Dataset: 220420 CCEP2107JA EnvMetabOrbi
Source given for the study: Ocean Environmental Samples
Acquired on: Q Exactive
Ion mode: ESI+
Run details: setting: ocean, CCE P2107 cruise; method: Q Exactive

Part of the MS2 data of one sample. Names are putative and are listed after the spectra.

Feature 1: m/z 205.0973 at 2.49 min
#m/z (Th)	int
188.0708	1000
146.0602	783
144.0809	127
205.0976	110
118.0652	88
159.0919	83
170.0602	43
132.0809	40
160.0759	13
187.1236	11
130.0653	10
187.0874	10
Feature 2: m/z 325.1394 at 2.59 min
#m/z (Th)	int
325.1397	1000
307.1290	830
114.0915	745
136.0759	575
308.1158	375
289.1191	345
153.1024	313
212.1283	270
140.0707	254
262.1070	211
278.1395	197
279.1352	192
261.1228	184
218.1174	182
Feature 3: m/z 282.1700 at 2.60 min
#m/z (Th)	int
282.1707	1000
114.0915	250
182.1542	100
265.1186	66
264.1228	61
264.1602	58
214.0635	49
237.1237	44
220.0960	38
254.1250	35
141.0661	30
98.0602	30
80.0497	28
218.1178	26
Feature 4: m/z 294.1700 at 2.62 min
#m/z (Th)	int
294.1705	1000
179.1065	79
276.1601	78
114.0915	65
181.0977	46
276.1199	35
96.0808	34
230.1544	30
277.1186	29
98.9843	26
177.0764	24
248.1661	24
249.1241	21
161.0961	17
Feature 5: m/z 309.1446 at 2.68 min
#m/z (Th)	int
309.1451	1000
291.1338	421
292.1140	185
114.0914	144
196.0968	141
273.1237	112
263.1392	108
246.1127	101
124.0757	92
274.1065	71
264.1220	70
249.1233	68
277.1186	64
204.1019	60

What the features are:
1 (205.0973): Level 2: Tryptophan | C11H12N2O2 | [M+H]+ | NC(Cc1c[nH]c2ccccc12)C(=O)O The isomer O=C(O)CNCc1c[nH]c2ccccc12 fits about as well. Belongs to Organoheterocyclic compounds > Indoles and derivatives.
2 (325.1394): Composition C15H21N2O6+; not identified further.
3 (282.1700): Likely formula C15H23NO4 ([M+H]+, ion C15H24NO4+).
4 (294.1700): Composition C16H24NO4+; not identified further. Estimated probability 0.98.
5 (309.1446): Composition C15H21N2O5+; not identified further. Estimated probability 0.99.
